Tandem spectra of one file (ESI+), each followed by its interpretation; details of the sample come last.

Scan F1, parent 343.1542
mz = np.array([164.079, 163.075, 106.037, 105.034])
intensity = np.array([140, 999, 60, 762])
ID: Composition C20H23O5+; not identified further. Likely class: Benzene and substituted derivatives. Observed at 5.3 min.
Fragment ions: m/z 105.034 C7H5O+; m/z 163.075 C10H11O2+

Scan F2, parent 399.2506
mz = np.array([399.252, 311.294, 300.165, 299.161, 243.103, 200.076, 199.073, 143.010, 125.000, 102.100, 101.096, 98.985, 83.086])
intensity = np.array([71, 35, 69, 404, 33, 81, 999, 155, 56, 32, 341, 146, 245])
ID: C18H39O7P, [M+H]+: Tri(butoxyethyl)phosphate or an isomer (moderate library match). CCCCOCCOP(=O)(OCCOCCCC)OCCOCCCC. Belongs to Organic acids and derivatives / Organic phosphoric acids and derivatives. Observed at 5.3 min.
Fragment ions: m/z 83.086 C6H11+; m/z 98.985 H4O4P+; m/z 101.096 C6H13O+; m/z 125.000 C2H6O4P+; m/z 143.010 C2H8O5P+; m/z 199.073 C6H16O5P+; m/z 299.161 C12H28O6P+; m/z 399.252 C18H40O7P+ (precursor)

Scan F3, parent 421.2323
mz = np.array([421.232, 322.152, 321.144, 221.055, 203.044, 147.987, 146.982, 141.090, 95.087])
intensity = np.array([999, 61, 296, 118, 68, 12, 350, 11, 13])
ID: Ion C18H39NaO7P+, likely [M+Na]+ of C18H39O7P; structure open. Likely class: Organic phosphoric acids and derivatives. Observed at 5.3 min.
Fragment ions: m/z 146.982 C2H5NaO4P+; m/z 221.055 C6H15NaO5P+; m/z 321.144 C12H27NaO6P+; m/z 421.232 C18H39NaO7P+ (precursor)
Candidates for C18H39O7P [M+Na]+, with the chance of each: Tri(butoxyethyl)phosphate, CCCCOCCOP(=O)(OCCOCCCC)OCCOCCCC 17%; other 83%

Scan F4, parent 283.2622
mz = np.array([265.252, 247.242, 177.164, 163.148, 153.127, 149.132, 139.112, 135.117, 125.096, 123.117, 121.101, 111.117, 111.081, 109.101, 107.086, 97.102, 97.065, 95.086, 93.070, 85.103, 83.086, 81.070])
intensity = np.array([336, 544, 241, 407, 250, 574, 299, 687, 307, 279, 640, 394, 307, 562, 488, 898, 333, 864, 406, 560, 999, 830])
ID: [M+H]+ of C18H34O2. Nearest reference: FA 18:1; the fit is partial. Belongs to fatty acid. Observed at 5.4 min.
Fragment ions: m/z 81.070 C6H9+; m/z 83.086 C6H11+; m/z 93.070 C7H9+; m/z 95.086 C7H11+; m/z 97.065 C6H9O+; m/z 97.102 C7H13+; m/z 107.086 C8H11+; m/z 109.101 C8H13+; m/z 111.081 C7H11O+; m/z 111.117 C8H15+; m/z 121.101 C9H13+; m/z 123.117 C9H15+; m/z 125.096 C8H13O+; m/z 135.117 C10H15+; m/z 139.112 C9H15O+; m/z 149.132 C11H17+; m/z 247.242 C18H31+ (loss of 2 H2O); m/z 265.252 C18H33O+ (loss of H2O)

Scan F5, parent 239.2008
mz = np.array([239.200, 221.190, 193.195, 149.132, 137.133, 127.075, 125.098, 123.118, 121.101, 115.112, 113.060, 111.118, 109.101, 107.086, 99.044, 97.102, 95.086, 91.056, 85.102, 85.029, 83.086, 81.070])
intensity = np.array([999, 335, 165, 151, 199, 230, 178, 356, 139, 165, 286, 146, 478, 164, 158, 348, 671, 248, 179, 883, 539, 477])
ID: Composition C15H27O2+; not identified further. Observed at 5.4 min.
Fragment ions: m/z 81.070 C6H9+; m/z 83.086 C6H11+; m/z 85.029 C4H5O2+; m/z 85.102 C6H13+; m/z 95.086 C7H11+; m/z 97.102 C7H13+; m/z 99.044 C5H7O2+; m/z 107.086 C8H11+; m/z 109.101 C8H13+; m/z 113.060 C6H9O2+; m/z 115.112 C7H15O+; m/z 121.101 C9H13+; m/z 127.075 C7H11O2+; m/z 137.133 C10H17+; m/z 149.132 C11H17+ (loss of C4H10O2); m/z 193.195 C14H25+ (loss of CH2O2); m/z 221.190 C15H25O+ (loss of H2O); m/z 239.200 C15H27O2+ (precursor)

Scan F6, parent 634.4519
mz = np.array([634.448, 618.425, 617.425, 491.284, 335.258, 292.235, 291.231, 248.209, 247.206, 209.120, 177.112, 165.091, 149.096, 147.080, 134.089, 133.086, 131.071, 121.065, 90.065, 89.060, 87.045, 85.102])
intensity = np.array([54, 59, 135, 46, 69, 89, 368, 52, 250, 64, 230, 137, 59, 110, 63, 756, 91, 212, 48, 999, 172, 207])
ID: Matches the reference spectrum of Nonoxynol-9. Formula C33H60O10, ion [M+NH4]+, structure CCCCCCCCCc1ccc(OCCOCCOCCOCCOCCOCCOCCOCCOCCO)cc1. Class: Benzenoids > Phenol ethers. Observed at 5.4 min.
Fragment ions: m/z 85.102 C6H13+; m/z 87.045 C4H7O2+; m/z 89.060 C4H9O2+; m/z 121.065 C8H9O+; m/z 131.071 C6H11O3+; m/z 133.086 C6H13O3+; m/z 147.080 C10H11O+; m/z 149.096 C10H13O+; m/z 165.091 C10H13O2+; m/z 177.112 C8H17O4+; m/z 247.206 C17H27O+; m/z 617.425 C33H61O10+ (loss of NH3); m/z 634.448 C33H64NO10+ (precursor)

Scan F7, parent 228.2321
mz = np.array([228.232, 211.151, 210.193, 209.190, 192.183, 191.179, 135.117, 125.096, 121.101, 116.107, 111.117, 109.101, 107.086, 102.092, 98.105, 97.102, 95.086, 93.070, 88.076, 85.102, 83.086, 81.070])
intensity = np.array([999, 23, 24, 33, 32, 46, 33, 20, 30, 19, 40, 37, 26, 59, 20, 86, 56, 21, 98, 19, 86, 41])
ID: Composition C14H30NO+; not identified further. Observed at 5.5 min.
Fragment ions: m/z 81.070 C6H9+; m/z 83.086 C6H11+; m/z 85.102 C6H13+; m/z 88.076 C4H10NO+; m/z 93.070 C7H9+; m/z 95.086 C7H11+; m/z 97.102 C7H13+; m/z 102.092 C5H12NO+; m/z 107.086 C8H11+; m/z 109.101 C8H13+; m/z 111.117 C8H15+; m/z 116.107 C6H14NO+; m/z 121.101 C9H13+; m/z 125.096 C8H13O+; m/z 228.232 C14H30NO+ (precursor)

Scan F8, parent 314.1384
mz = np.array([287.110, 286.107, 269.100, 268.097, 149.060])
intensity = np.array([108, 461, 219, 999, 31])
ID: Best structure, with high confidence: Coumarin 314, CCOC(=O)c1cc2cc3c4c(c2oc1=O)CCCN4CCC3 (C18H19NO4, [M+H]+). Likely class: Coumarins and derivatives. Observed at 5.5 min.
Fragment ions: m/z 268.097 C16H14NO3+ (loss of C2H6O)
Candidates for C18H19NO4 [M+H]+, with the chance of each: Coumarin 314, CCOC(=O)c1cc2cc3c4c(c2oc1=O)CCCN4CCC3 94%; other 6%

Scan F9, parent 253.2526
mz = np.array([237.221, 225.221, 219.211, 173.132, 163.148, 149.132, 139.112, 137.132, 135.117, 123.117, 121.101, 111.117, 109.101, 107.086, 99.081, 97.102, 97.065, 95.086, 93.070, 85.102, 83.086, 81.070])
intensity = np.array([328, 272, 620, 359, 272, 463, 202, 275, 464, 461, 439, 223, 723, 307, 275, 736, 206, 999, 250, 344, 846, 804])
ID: Composition C17H33O+; not identified further. Observed at 5.5 min.
Fragment ions: m/z 81.070 C6H9+; m/z 83.086 C6H11+; m/z 85.102 C6H13+; m/z 93.070 C7H9+; m/z 95.086 C7H11+; m/z 97.065 C6H9O+; m/z 97.102 C7H13+; m/z 99.081 C6H11O+; m/z 107.086 C8H11+; m/z 109.101 C8H13+; m/z 111.117 C8H15+; m/z 121.101 C9H13+; m/z 123.117 C9H15+; m/z 135.117 C10H15+; m/z 137.132 C10H17+; m/z 139.112 C9H15O+; m/z 219.211 C16H27+ (loss of CH6O); m/z 225.221 C15H29O+ (loss of C2H4); m/z 237.221 C16H29O+ (loss of CH4)

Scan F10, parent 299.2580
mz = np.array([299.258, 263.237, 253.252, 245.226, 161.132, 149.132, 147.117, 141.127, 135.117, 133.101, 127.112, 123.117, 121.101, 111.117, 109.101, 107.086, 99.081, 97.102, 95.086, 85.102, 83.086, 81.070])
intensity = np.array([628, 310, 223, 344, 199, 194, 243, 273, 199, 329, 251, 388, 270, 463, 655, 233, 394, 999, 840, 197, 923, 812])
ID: Composition C18H35O3+; not identified further. Observed at 5.5 min.
Fragment ions: m/z 81.070 C6H9+; m/z 83.086 C6H11+; m/z 85.102 C6H13+; m/z 95.086 C7H11+; m/z 97.102 C7H13+; m/z 99.081 C6H11O+; m/z 107.086 C8H11+; m/z 109.101 C8H13+; m/z 111.117 C8H15+; m/z 121.101 C9H13+; m/z 123.117 C9H15+; m/z 127.112 C8H15O+; m/z 133.101 C10H13+; m/z 135.117 C10H15+; m/z 141.127 C9H17O+; m/z 147.117 C11H15+; m/z 149.132 C11H17+; m/z 161.132 C12H17+; m/z 245.226 C18H29+ (loss of 3 H2O); m/z 253.252 C17H33O+ (loss of CH2O2); m/z 263.237 C18H31O+ (loss of 2 H2O); m/z 299.258 C18H35O3+ (precursor)

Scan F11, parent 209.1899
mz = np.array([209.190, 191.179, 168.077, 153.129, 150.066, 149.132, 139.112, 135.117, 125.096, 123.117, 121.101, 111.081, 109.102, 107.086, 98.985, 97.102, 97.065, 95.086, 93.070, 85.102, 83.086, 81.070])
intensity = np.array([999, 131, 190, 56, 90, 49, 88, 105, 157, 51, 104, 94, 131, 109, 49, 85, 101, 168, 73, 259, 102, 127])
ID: Composition C14H25O+; not identified further. Observed at 5.5 min.
Fragment ions: m/z 81.070 C6H9+; m/z 83.086 C6H11+; m/z 85.102 C6H13+; m/z 93.070 C7H9+; m/z 95.086 C7H11+; m/z 97.065 C6H9O+; m/z 97.102 C7H13+; m/z 107.086 C8H11+; m/z 109.102 C8H13+; m/z 111.081 C7H11O+ (loss of C7H14); m/z 121.101 C9H13+ (loss of C5H12O); m/z 123.117 C9H15+ (loss of C5H10O); m/z 125.096 C8H13O+ (loss of C6H12); m/z 135.117 C10H15+ (loss of C4H10O); m/z 139.112 C9H15O+ (loss of C5H10); m/z 149.132 C11H17+ (loss of C3H8O); m/z 191.179 C14H23+ (loss of H2O); m/z 209.190 C14H25O+ (precursor)

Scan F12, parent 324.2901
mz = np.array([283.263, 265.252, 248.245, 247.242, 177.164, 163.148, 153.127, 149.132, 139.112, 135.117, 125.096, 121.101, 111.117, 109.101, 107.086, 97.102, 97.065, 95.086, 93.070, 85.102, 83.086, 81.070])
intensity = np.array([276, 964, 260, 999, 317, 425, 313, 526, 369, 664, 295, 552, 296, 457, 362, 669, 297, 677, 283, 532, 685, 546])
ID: Composition C20H38NO2+; not identified further. Observed at 5.5 min.
Fragment ions: m/z 81.070 C6H9+; m/z 83.086 C6H11+; m/z 85.102 C6H13+; m/z 93.070 C7H9+; m/z 95.086 C7H11+; m/z 97.065 C6H9O+; m/z 97.102 C7H13+; m/z 107.086 C8H11+; m/z 109.101 C8H13+; m/z 111.117 C8H15+; m/z 121.101 C9H13+; m/z 125.096 C8H13O+; m/z 135.117 C10H15+; m/z 139.112 C9H15O+; m/z 149.132 C11H17+; m/z 153.127 C10H17O+; m/z 163.148 C12H19+; m/z 177.164 C13H21+; m/z 247.242 C18H31+ (loss of C2H7NO2); m/z 265.252 C18H33O+ (loss of C2H5NO)

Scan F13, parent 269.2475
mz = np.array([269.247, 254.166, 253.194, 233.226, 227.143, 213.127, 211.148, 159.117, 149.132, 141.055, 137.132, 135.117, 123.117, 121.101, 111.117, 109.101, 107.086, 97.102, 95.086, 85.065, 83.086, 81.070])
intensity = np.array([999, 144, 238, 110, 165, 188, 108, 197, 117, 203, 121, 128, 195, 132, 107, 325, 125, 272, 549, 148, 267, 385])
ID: Composition C17H33O2+; not identified further. Observed at 5.5 min.
Fragment ions: m/z 81.070 C6H9+; m/z 83.086 C6H11+; m/z 85.065 C5H9O+; m/z 95.086 C7H11+; m/z 97.102 C7H13+; m/z 107.086 C8H11+; m/z 109.101 C8H13+; m/z 111.117 C8H15+; m/z 121.101 C9H13+; m/z 123.117 C9H15+; m/z 135.117 C10H15+; m/z 137.132 C10H17+; m/z 233.226 C17H29+ (loss of 2 H2O); m/z 269.247 C17H33O2+ (precursor)

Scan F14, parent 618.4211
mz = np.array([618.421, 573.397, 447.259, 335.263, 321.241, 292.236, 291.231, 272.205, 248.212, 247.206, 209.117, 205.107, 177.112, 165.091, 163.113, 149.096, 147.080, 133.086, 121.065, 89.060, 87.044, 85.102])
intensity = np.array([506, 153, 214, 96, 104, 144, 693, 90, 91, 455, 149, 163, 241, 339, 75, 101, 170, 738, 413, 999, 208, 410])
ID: Ion C32H60NO10+, likely [M+NH4]+ of C32H56O10; structure open. Observed at 5.6 min.
Fragment ions: m/z 85.102 C6H13+; m/z 87.044 C4H7O2+; m/z 89.060 C4H9O2+; m/z 121.065 C8H9O+; m/z 133.086 C6H13O3+; m/z 147.080 C10H11O+; m/z 149.096 C10H13O+; m/z 165.091 C10H13O2+; m/z 177.112 C8H17O4+; m/z 205.107 C9H17O5+; m/z 209.117 C12H17O3+; m/z 247.206 C17H27O+; m/z 447.259 C22H39O9+; m/z 618.421 C32H60NO10+ (precursor)
Candidates for C32H56O10 [M+NH4]+, with the chance of each: CCCCCCCCCc1ccc(OCCOCCOCCOCCOCCOCCOCCOCCC(=O)O)cc1 30%; CCCCCCCCCc1ccc(OCCOCCOCCOCCOCCOCCOCCOCC(=O)OC)cc1 3%; other 67%

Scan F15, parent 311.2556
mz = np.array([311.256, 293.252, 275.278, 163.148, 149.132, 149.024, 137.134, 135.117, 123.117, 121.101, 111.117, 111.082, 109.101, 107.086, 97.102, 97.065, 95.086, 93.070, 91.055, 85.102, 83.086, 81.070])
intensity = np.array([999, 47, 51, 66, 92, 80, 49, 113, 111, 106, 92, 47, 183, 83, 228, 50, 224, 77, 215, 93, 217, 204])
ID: Ion C17H36NaO3+, likely [M+Na]+ of C17H36O3; structure open. This ion alone may not settle the call. Observed at 5.6 min.
Fragment ions: m/z 81.070 C6H9+; m/z 83.086 C6H11+; m/z 85.102 C6H13+; m/z 93.070 C7H9+; m/z 95.086 C7H11+; m/z 97.065 C6H9O+; m/z 97.102 C7H13+; m/z 107.086 C8H11+; m/z 109.101 C8H13+; m/z 111.117 C8H15+; m/z 121.101 C9H13+; m/z 123.117 C9H15+; m/z 135.117 C10H15+; m/z 149.132 C11H17+; m/z 163.148 C12H19+; m/z 311.256 C17H36NaO3+ (precursor)

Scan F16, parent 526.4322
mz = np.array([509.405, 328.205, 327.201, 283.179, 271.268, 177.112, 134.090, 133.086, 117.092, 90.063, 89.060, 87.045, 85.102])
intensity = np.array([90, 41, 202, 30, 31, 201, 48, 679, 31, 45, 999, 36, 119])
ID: Ion C27H60NO8+, likely [M+NH4]+ of C27H56O8; structure open. Likely class: Organooxygen compounds. Observed at 5.6 min.
Fragment ions: m/z 85.102 C6H13+; m/z 327.201 C14H31O8+; m/z 509.405 C27H57O8+ (loss of NH3)
Candidates for C27H56O8 [M+NH4]+, with the chance of each: CCCCCCCCCCCCCOCCOCCOCCOCCOCCOCCOCCO 19%; CCCCCCCCCCCC(C)OCCOCCOCCOCCOCCOCCOCCO (in silico) 10%; other 71%

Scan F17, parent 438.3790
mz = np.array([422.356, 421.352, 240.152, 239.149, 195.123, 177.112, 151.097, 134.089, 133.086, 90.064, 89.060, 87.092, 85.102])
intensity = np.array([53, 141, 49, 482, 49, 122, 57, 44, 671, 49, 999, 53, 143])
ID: Ion C23H52NO6+, likely [M+NH4]+ of C23H48O6; structure open. Likely class: Organooxygen compounds. Observed at 5.7 min.
Fragment ions: m/z 85.102 C6H13+; m/z 151.097 C6H15O4+; m/z 195.123 C8H19O5+; m/z 239.149 C10H23O6+; m/z 421.352 C23H49O6+ (loss of NH3)
Candidates for C23H48O6 [M+NH4]+, with the chance of each: 2-[2-[2-[2-(2-tridecoxyethoxy)ethoxy]ethoxy]ethoxy]ethanol, CCCCCCCCCCCCCOCCOCCOCCOCCOCCO 30%; other 70%

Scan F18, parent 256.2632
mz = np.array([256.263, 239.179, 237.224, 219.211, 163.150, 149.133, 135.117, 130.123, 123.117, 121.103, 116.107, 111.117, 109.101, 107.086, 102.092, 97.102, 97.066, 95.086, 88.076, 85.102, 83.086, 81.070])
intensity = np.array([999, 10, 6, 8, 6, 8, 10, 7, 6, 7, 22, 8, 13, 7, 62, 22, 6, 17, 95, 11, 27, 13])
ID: Composition C16H34NO+; not identified further. Likely class: Fatty Acyls. Observed at 5.7 min.
Fragment ions: m/z 81.070 C6H9+; m/z 83.086 C6H11+; m/z 85.102 C6H13+; m/z 88.076 C4H10NO+; m/z 95.086 C7H11+; m/z 97.102 C7H13+; m/z 102.092 C5H12NO+; m/z 107.086 C8H11+; m/z 109.101 C8H13+; m/z 111.117 C8H15+; m/z 116.107 C6H14NO+; m/z 123.117 C9H15+; m/z 130.123 C7H16NO+; m/z 135.117 C10H15+; m/z 256.263 C16H34NO+ (precursor)

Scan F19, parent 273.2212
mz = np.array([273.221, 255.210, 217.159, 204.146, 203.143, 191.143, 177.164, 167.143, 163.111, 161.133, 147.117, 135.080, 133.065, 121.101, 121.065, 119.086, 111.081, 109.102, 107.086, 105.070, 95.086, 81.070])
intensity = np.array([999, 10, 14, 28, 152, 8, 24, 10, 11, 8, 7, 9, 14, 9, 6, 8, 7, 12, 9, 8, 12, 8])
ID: Composition C19H29O+; not identified further. Observed at 5.7 min.
Fragment ions: m/z 81.070 C6H9+; m/z 95.086 C7H11+; m/z 105.070 C8H9+; m/z 107.086 C8H11+; m/z 109.102 C8H13+; m/z 111.081 C7H11O+; m/z 119.086 C9H11+; m/z 121.065 C8H9O+; m/z 121.101 C9H13+; m/z 133.065 C9H9O+; m/z 135.080 C9H11O+; m/z 147.117 C11H15+; m/z 161.133 C12H17+; m/z 163.111 C11H15O+; m/z 167.143 C11H19O+; m/z 177.164 C13H21+ (loss of C6H8O); m/z 191.143 C13H19O+ (loss of C6H10); m/z 203.143 C14H19O+ (loss of C5H10); m/z 217.159 C15H21O+ (loss of C4H8); m/z 273.221 C19H29O+ (precursor)

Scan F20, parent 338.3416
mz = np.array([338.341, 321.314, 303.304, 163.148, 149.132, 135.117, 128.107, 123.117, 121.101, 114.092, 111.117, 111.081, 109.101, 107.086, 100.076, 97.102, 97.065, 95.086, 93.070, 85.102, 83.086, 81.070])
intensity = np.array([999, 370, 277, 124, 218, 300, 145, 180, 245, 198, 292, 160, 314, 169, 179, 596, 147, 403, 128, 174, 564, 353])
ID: Composition C22H44NO+; not identified further. Likely class: Fatty Acyls. Observed at 5.7 min.
Fragment ions: m/z 81.070 C6H9+; m/z 83.086 C6H11+; m/z 85.102 C6H13+; m/z 93.070 C7H9+; m/z 95.086 C7H11+; m/z 97.065 C6H9O+; m/z 97.102 C7H13+; m/z 100.076 C5H10NO+; m/z 107.086 C8H11+; m/z 109.101 C8H13+; m/z 111.081 C7H11O+; m/z 111.117 C8H15+; m/z 114.092 C6H12NO+; m/z 121.101 C9H13+; m/z 123.117 C9H15+; m/z 128.107 C7H14NO+; m/z 135.117 C10H15+; m/z 149.132 C11H17+; m/z 163.148 C12H19+; m/z 338.341 C22H44NO+ (precursor)

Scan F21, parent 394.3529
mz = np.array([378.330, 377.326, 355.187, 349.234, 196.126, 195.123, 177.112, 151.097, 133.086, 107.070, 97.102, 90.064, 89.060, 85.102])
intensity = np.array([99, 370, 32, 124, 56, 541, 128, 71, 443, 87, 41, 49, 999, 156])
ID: Ion C21H48NO5+, likely [M+NH4]+ of C21H44O5; structure open. Likely class: Organooxygen compounds. Observed at 5.7 min.
Fragment ions: m/z 85.102 C6H13+; m/z 97.102 C7H13+; m/z 107.070 C4H11O3+; m/z 151.097 C6H15O4+; m/z 195.123 C8H19O5+
Candidates for C21H44O5 [M+NH4]+, with the chance of each: 2-[2-[2-(2-tridecoxyethoxy)ethoxy]ethoxy]ethanol, CCCCCCCCCCCCCOCCOCCOCCOCCO 30%; 2-[2-[2-[2-(11-methyldodecoxy)ethoxy]ethoxy]ethoxy]ethanol, CC(C)CCCCCCCCCCOCCOCCOCCOCCO 5%; other 65%

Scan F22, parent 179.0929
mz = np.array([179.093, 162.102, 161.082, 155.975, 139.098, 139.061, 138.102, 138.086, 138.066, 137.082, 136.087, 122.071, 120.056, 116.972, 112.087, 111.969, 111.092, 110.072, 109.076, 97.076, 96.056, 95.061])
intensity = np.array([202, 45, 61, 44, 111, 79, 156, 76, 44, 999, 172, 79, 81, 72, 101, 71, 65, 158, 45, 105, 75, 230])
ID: Composition C8H11N4O+; not identified further. Observed at 5.8 min.
Fragment ions: m/z 95.061 C5H7N2+ (loss of C3H4N2O); m/z 96.056 C4H6N3+ (loss of C4H5NO); m/z 97.076 C5H9N2+ (loss of C3H2N2O); m/z 109.076 C6H9N2+ (loss of C2H2N2O); m/z 110.072 C5H8N3+ (loss of C3H3NO); m/z 111.092 C6H11N2+ (loss of C2N2O); m/z 112.087 C5H10N3+ (loss of C3HNO); m/z 120.056 C6H6N3+ (loss of C2H5NO); m/z 122.071 C6H8N3+ (loss of C2H3NO); m/z 136.087 C7H10N3+ (loss of HNCO); m/z 137.082 C6H9N4+ (loss of C2H2O); m/z 138.066 C6H8N3O+ (loss of C2H3N); m/z 139.061 C5H7N4O+ (loss of C3H4); m/z 161.082 C8H9N4+ (loss of H2O); m/z 179.093 C8H11N4O+ (precursor)

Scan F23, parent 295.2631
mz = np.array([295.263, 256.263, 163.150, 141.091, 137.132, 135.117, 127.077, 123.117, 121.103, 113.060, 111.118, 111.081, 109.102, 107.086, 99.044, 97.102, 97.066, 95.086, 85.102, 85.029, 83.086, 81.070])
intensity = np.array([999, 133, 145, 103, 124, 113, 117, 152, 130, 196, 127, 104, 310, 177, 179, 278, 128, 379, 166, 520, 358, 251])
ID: Composition C19H35O2+; not identified further. Observed at 5.8 min.
Fragment ions: m/z 81.070 C6H9+; m/z 83.086 C6H11+; m/z 85.029 C4H5O2+; m/z 85.102 C6H13+; m/z 95.086 C7H11+; m/z 97.102 C7H13+; m/z 99.044 C5H7O2+; m/z 107.086 C8H11+; m/z 109.102 C8H13+; m/z 111.081 C7H11O+; m/z 113.060 C6H9O2+; m/z 123.117 C9H15+; m/z 135.117 C10H15+; m/z 137.132 C10H17+; m/z 141.091 C8H13O2+; m/z 295.263 C19H35O2+ (precursor)

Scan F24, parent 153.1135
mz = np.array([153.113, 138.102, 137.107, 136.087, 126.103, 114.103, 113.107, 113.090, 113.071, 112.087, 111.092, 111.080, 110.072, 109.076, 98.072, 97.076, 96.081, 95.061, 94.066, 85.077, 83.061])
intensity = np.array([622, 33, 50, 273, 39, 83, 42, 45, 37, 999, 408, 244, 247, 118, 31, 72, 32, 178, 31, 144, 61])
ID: Composition C7H13N4+; not identified further. Observed at 5.8 min.
Fragment ions: m/z 83.061 C4H7N2+ (loss of C3H6N2); m/z 85.077 C4H9N2+ (loss of C3H4N2); m/z 95.061 C5H7N2+ (loss of C2H6N2); m/z 97.076 C5H9N2+ (loss of C2H4N2); m/z 109.076 C6H9N2+ (loss of CH4N2); m/z 110.072 C5H8N3+ (loss of C2H5N); m/z 111.092 C6H11N2+ (loss of CH2N2); m/z 112.087 C5H10N3+ (loss of C2H3N); m/z 113.107 C6H13N2+ (loss of CN2); m/z 114.103 C5H12N3+ (loss of C2HN); m/z 136.087 C7H10N3+ (loss of NH3); m/z 153.113 C7H13N4+ (precursor)

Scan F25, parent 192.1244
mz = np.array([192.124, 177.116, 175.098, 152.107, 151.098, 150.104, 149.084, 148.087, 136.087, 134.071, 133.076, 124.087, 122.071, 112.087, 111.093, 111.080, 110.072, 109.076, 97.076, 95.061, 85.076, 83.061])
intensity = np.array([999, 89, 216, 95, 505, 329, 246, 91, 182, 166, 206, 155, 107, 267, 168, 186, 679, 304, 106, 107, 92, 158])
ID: Composition C9H14N5+; not identified further. Observed at 5.8 min.
Fragment ions: m/z 83.061 C4H7N2+; m/z 85.076 C4H9N2+; m/z 95.061 C5H7N2+ (loss of C4H7N3); m/z 97.076 C5H9N2+ (loss of C4H5N3); m/z 109.076 C6H9N2+ (loss of C3H5N3); m/z 110.072 C5H8N3+ (loss of C4H6N2); m/z 112.087 C5H10N3+ (loss of C4H4N2); m/z 122.071 C6H8N3+ (loss of C3H6N2); m/z 124.087 C6H10N3+ (loss of C3H4N2); m/z 133.076 C8H9N2+ (loss of CH5N3); m/z 134.071 C7H8N3+ (loss of C2H6N2); m/z 136.087 C7H10N3+ (loss of C2H4N2); m/z 148.087 C8H10N3+ (loss of CH4N2); m/z 151.098 C7H11N4+ (loss of C2H3N); m/z 152.107 C7H12N4+•; m/z 175.098 C9H11N4+ (loss of NH3); m/z 192.124 C9H14N5+ (precursor)

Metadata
Acquired on: Orbitrap (Q-Exactive)
Preparation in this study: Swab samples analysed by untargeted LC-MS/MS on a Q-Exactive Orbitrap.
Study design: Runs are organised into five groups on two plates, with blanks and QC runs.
Run type: pooled QC
